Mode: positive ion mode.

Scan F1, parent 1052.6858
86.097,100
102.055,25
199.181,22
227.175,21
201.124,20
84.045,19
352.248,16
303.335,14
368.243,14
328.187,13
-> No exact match. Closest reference: Surfactin D, CC(C)CCCCCCCCCCC1CC(=O)NC(CCC(=O)O)C(=O)NC(CC(C)C)C(=O)NC(CC(C)C)C(=O)NC(C(C)C)C(=O)NC(CC(=O)O)C(=O)NC(CC(C)C)C(=O)NC(CC(C)C)C(=O)O1 ([M+H]+ 1050.7061), shifted by +1.9793 (+O -CH2). (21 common, 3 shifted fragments) So [M+H]+ of C53H93N7O14. The link is tentative. Eluted at 360 s.

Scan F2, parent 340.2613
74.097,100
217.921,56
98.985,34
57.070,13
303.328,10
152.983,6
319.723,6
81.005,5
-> Not annotated. Eluted at 334 s.

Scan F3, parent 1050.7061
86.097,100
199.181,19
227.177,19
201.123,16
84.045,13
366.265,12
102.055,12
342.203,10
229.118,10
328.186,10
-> Likely formula C54H95N7O13 ([M+H]+, ion C54H96N7O13+). Likely class: Peptidomimetics. Eluted at 383 s.
Chance of each structure for C54H95N7O13 [M+H]+: CC(C)CCCCCCCCCC1CC(=O)NC(CCC(=O)O)C(=O)NC(CC(C)C)C(=O)NC(CC(C)C)C(=O)NC(CC(C)C)C(=O)NC(CC(=O)O)C(=O)NC(CC(C)C)C(=O)NC(CC(C)C)C(=O)O1 (in silico), p=0.19; [Ile4,7]Surfactin, CCCCCCCCCCCCC1CC(=O)NC(CCC(=O)O)C(=O)NC(CC(C)C)C(=O)NC(CC(C)C)C(=O)NC(C(C)CC)C(=O)NC(CC(=O)O)C(=O)NC(CC(C)C)C(=O)NC(C(C)CC)C(=O)O1, p=0.03; none of these, p=0.78

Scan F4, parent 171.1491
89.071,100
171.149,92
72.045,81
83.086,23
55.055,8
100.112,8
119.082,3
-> Likely formula C9H18N2O ([M+H]+, ion C9H19N2O+). Eluted at 370 s.
Chance of each structure for C9H18N2O [M+H]+: 3-Cyclohexyl-1,1-dimethylurea, CN(C)C(=O)NC1CCCCC1, p=0.28; none of these, p=0.72

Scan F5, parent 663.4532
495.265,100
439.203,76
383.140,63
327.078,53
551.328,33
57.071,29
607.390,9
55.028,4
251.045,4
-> Unassigned. Eluted at 391 s.

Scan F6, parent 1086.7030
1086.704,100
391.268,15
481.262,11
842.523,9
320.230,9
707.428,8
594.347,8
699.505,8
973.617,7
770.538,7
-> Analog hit: Surfactin B | CC(C)CCCCCCCCC1CC(=O)NC(CCC(=O)O)C(=O)NC(CC(C)C)C(=O)NC(CC(C)C)C(=O)NC(C(C)C)C(=O)NC(CC(=O)O)C(=O)NC(CC(C)C)C(=O)NC(CC(C)C)C(=O)O1 | [M+Na]+ | delta +42.0470 | +C3H6. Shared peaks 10, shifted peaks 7. Likely C55H97N7O13, observed as [M+Na]+. Reads as C3H6 more (longer chain). The link is tentative. Eluted at 390 s.

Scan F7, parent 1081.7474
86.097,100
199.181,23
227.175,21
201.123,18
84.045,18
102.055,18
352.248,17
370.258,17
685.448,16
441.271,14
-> Likely formula C55H97N7O13 ([M+NH4]+, ion C55H101N8O13+). Likely class: Peptidomimetics. Eluted at 377 s.

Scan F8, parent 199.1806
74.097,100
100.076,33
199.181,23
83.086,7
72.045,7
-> Composition C11H23N2O+; not identified further. Likely class: Organic carbonic acids and derivatives. Possibly formed in the source. Eluted at 334 s.

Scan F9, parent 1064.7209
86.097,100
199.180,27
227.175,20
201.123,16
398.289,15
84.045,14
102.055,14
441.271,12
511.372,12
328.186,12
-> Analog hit: Surfactin B | CC(C)CCCCCCCCC1CC(=O)NC(CCC(=O)O)C(=O)NC(CC(C)C)C(=O)NC(CC(C)C)C(=O)NC(C(C)C)C(=O)NC(CC(=O)O)C(=O)NC(CC(C)C)C(=O)NC(CC(C)C)C(=O)O1 | [M+H]+ | delta +42.0470 | +C3H6. (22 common, 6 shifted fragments) So [M+H]+ of C55H97N7O13. Reads as C3H6 more (longer chain). Eluted at 391 s.

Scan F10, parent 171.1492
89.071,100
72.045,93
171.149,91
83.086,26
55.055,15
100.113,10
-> Likely formula C9H18N2O ([M+H]+, ion C9H19N2O+). Eluted at 327 s.
Chance of each structure for C9H18N2O [M+H]+: 3-Cyclohexyl-1,1-dimethylurea, CN(C)C(=O)NC1CCCCC1, p=0.28; none of these, p=0.72

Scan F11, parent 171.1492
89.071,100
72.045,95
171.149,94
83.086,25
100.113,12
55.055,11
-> Likely formula C9H18N2O ([M+H]+, ion C9H19N2O+). Eluted at 353 s.
Chance of each structure for C9H18N2O [M+H]+: 3-Cyclohexyl-1,1-dimethylurea, CN(C)C(=O)NC1CCCCC1, p=0.28; none of these, p=0.72

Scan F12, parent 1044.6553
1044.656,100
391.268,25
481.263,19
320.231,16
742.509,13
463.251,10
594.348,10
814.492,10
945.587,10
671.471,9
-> Likely formula C52H91N7O13 ([M+Na]+, ion C52H91N7NaO13+). Likely class: Peptidomimetics. Eluted at 376 s.
Chance of each structure for C52H91N7O13 [M+Na]+: CC(C)CCCCCCCCCC1CC(=O)NC(CCC(=O)O)C(=O)NC(CC(C)C)C(=O)NC(CC(C)C)C(=O)NC(C(C)C)C(=O)NC(CC(=O)O)C(=O)NC(CC(C)C)C(=O)NC(C(C)C)C(=O)O1, p=0.30; CCC(C)CCCCCCCCC1CC(=O)NC(CCC(=O)O)C(=O)NC(CC(C)C)C(=O)NC(CC(C)C)C(=O)NC(C(C)C)C(=O)NC(CC(=O)O)C(=O)NC(CC(C)C)C(=O)NC(C(C)C)C(=O)O1, p=0.11; none of these, p=0.59

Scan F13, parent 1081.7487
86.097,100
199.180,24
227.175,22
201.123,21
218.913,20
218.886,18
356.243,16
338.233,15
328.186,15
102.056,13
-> Likely formula C55H97N7O13 ([M+NH4]+, ion C55H101N8O13+). Likely class: Peptidomimetics. Eluted at 372 s.

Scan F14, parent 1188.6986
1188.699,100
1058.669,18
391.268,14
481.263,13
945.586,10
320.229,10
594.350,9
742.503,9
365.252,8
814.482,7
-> No annotation. Eluted at 385 s.

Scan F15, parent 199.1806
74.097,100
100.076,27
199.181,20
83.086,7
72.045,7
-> Likely formula C11H22N2O ([M+H]+, ion C11H23N2O+). Likely class: Organic carbonic acids and derivatives. Eluted at 339 s.
Chance of each structure for C11H22N2O [M+H]+: 3-cyclohexyl-1,1-diethylurea, CCN(CC)C(=O)NC1CCCCC1, p=0.20; none of these, p=0.80

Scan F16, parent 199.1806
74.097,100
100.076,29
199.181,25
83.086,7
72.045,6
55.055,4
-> Composition C11H23N2O+; not identified further. Likely class: Organic carbonic acids and derivatives. Possibly formed in the source. Eluted at 345 s.

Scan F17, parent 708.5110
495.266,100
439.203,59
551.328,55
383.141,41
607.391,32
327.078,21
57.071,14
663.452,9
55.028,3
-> Not annotated. Eluted at 391 s.

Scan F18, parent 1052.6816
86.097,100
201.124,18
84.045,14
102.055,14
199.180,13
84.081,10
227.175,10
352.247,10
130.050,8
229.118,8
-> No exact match. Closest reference: Surfactin D, CC(C)CCCCCCCCCCC1CC(=O)NC(CCC(=O)O)C(=O)NC(CC(C)C)C(=O)NC(CC(C)C)C(=O)NC(C(C)C)C(=O)NC(CC(=O)O)C(=O)NC(CC(C)C)C(=O)NC(CC(C)C)C(=O)O1 ([M+H]+ 1050.7061), shifted by +1.9793 (+O -CH2). 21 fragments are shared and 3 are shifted. Likely C53H93N7O14, observed as [M+H]+. The formula is firmer than the structure. Eluted at 365 s.

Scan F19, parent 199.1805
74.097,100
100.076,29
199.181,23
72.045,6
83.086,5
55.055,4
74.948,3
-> Composition C11H23N2O+; not identified further. Likely class: Organic carbonic acids and derivatives. Possibly formed in the source. Eluted at 382 s.

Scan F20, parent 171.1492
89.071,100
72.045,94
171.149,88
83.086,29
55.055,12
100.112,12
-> Likely formula C9H18N2O ([M+H]+, ion C9H19N2O+). Eluted at 365 s.
Chance of each structure for C9H18N2O [M+H]+: 3-Cyclohexyl-1,1-dimethylurea, CN(C)C(=O)NC1CCCCC1, p=0.28; none of these, p=0.72

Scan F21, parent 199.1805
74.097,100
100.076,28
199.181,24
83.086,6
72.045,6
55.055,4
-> Composition C11H23N2O+; not identified further. Likely class: Organic carbonic acids and derivatives. Possibly formed in the source. Eluted at 352 s.

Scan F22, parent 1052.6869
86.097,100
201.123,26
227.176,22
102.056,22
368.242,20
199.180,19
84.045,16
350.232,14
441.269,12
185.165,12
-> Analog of Surfactin B (CC(C)CCCCCCCCC1CC(=O)NC(CCC(=O)O)C(=O)NC(CC(C)C)C(=O)NC(CC(C)C)C(=O)NC(C(C)C)C(=O)NC(CC(=O)O)C(=O)NC(CC(C)C)C(=O)NC(CC(C)C)C(=O)O1); mass difference +30.0106, +CH2O. (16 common, 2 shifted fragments) Ion C53H94N7O14+, neutral C53H93N7O14. The link is tentative. Eluted at 354 s.

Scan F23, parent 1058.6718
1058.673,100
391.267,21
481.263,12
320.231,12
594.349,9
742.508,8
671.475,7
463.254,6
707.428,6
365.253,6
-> Composition C53H93N7NaO13+; not identified further. Likely class: Peptidomimetics. Eluted at 384 s.

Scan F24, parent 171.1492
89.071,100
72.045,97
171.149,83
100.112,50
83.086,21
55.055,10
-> Likely formula C9H18N2O ([M+H]+, ion C9H19N2O+). Eluted at 383 s.

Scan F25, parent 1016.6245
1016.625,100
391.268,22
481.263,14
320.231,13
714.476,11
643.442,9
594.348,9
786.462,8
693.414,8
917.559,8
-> Likely formula C50H87N7O13 ([M+Na]+, ion C50H87N7NaO13+). Eluted at 368 s.
Chance of each structure for C50H87N7O13 [M+Na]+: CC(C)CCCCCCCC1CC(=O)NC(CCC(=O)O)C(=O)NC(CC(C)C)C(=O)NC(CC(C)C)C(=O)NC(C(C)C)C(=O)NC(CC(=O)O)C(=O)NC(CC(C)C)C(=O)NC(C(C)C)C(=O)O1, p=0.43; CCC(C)CCCCCCC1CC(=O)NC(CCC(=O)O)C(=O)NC(CC(C)C)C(=O)NC(CC(C)C)C(=O)NC(C(C)C)C(=O)NC(CC(=O)O)C(=O)NC(CC(C)C)C(=O)NC(C(C)C)C(=O)O1, p=0.06; none of these, p=0.51

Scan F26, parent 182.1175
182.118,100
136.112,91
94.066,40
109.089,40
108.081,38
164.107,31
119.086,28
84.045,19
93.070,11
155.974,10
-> Composition C10H16NO2+; not identified further. Eluted at 323 s.

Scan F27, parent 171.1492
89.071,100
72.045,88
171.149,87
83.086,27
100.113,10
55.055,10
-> Likely formula C9H18N2O ([M+H]+, ion C9H19N2O+). Eluted at 343 s.
Chance of each structure for C9H18N2O [M+H]+: 3-Cyclohexyl-1,1-dimethylurea, CN(C)C(=O)NC1CCCCC1, p=0.28; none of these, p=0.72

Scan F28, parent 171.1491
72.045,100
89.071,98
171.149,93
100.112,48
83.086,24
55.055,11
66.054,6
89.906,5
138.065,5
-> Likely formula C9H18N2O ([M+H]+, ion C9H19N2O+). Eluted at 389 s.

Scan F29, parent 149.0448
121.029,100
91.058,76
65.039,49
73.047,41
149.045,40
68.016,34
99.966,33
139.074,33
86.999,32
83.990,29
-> No confident match or formula. Eluted at 370 s.

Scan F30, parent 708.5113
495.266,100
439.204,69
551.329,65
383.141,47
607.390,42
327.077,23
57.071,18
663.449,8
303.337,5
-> Not annotated. Eluted at 385 s.

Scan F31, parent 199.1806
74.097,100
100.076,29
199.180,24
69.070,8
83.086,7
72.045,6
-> Composition C11H23N2O+; not identified further. Likely class: Organic carbonic acids and derivatives. Possibly formed in the source. Eluted at 358 s.

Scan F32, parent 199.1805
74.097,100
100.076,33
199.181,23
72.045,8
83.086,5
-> Composition C11H23N2O+; not identified further. Possibly formed in the source. Eluted at 323 s.

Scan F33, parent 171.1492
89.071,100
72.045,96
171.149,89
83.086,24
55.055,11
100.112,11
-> Likely formula C9H18N2O ([M+H]+, ion C9H19N2O+). Eluted at 338 s.
Chance of each structure for C9H18N2O [M+H]+: 3-Cyclohexyl-1,1-dimethylurea, CN(C)C(=O)NC1CCCCC1, p=0.28; none of these, p=0.72

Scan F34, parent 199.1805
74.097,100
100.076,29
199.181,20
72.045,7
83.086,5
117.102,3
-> Composition C11H23N2O+; not identified further. Likely class: Organic carbonic acids and derivatives. Possibly formed in the source. Eluted at 329 s.

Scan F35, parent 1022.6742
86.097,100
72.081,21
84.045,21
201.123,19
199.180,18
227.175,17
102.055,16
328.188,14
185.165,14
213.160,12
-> Likely formula C52H91N7O13 ([M+H]+, ion C52H92N7O13+). Likely class: Peptidomimetics. Eluted at 373 s.
Chance of each structure for C52H91N7O13 [M+H]+: CC(C)CCCCCCCCCC1CC(=O)NC(CCC(=O)O)C(=O)NC(CC(C)C)C(=O)NC(CC(C)C)C(=O)NC(C(C)C)C(=O)NC(CC(=O)O)C(=O)NC(CC(C)C)C(=O)NC(C(C)C)C(=O)O1, p=0.44; CCC(C)CCCCCCCCC1CC(=O)NC(CCC(=O)O)C(=O)NC(CC(C)C)C(=O)NC(CC(C)C)C(=O)NC(C(C)C)C(=O)NC(CC(=O)O)C(=O)NC(CC(C)C)C(=O)NC(C(C)C)C(=O)O1, p=0.12; CCCCCCCCCCCCCC1OC(=O)C(CC(C)C)NC(=O)C(CC(C)C)NC(=O)C(CC(=O)O)NC(=O)C(C(C)C)NC(=O)C(CC(C)C)NC(=O)C(C(C)C)NC(=O)C(CCC(=O)O)NC1=O, p=0.04; none of these, p=0.40

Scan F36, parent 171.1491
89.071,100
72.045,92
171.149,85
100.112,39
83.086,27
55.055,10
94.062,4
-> Likely formula C9H18N2O ([M+H]+, ion C9H19N2O+). Eluted at 378 s.

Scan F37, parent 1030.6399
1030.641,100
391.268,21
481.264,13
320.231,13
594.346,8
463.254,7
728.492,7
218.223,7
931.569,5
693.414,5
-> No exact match. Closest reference: Surfactin B, CC(C)CCCCCCCCC1CC(=O)NC(CCC(=O)O)C(=O)NC(CC(C)C)C(=O)NC(CC(C)C)C(=O)NC(C(C)C)C(=O)NC(CC(=O)O)C(=O)NC(CC(C)C)C(=O)NC(CC(C)C)C(=O)O1 ([M+Na]+ 1044.6567), shifted by -14.0157 (-CH2). 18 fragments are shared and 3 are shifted. That gives C51H89N7O13 ([M+Na]+). Probably one CH2 fewer (demethylated form or lower homolog); the site is not known. The scaffold is a hypothesis. Eluted at 371 s.

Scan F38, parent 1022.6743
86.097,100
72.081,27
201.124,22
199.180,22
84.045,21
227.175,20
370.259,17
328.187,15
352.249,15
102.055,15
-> Likely formula C52H91N7O13 ([M+H]+, ion C52H92N7O13+). Eluted at 379 s.
Chance of each structure for C52H91N7O13 [M+H]+: CC(C)CCCCCCCCCC1CC(=O)NC(CCC(=O)O)C(=O)NC(CC(C)C)C(=O)NC(CC(C)C)C(=O)NC(C(C)C)C(=O)NC(CC(=O)O)C(=O)NC(CC(C)C)C(=O)NC(C(C)C)C(=O)O1, p=0.44; CCC(C)CCCCCCCCC1CC(=O)NC(CCC(=O)O)C(=O)NC(CC(C)C)C(=O)NC(CC(C)C)C(=O)NC(C(C)C)C(=O)NC(CC(=O)O)C(=O)NC(CC(C)C)C(=O)NC(C(C)C)C(=O)O1, p=0.12; CCCCCCCCCCCCCC1OC(=O)C(CC(C)C)NC(=O)C(CC(C)C)NC(=O)C(CC(=O)O)NC(=O)C(C(C)C)NC(=O)C(CC(C)C)NC(=O)C(C(C)C)NC(=O)C(CCC(=O)O)NC1=O, p=0.04; none of these, p=0.40

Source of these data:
Organisms in the study include: Botrytis cinerea, Bacillus subtilis
Instrument: Q Exactive HF
Sample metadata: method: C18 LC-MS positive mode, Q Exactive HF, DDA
Study: Botrytis-Bacillus - Interaction
Keywords: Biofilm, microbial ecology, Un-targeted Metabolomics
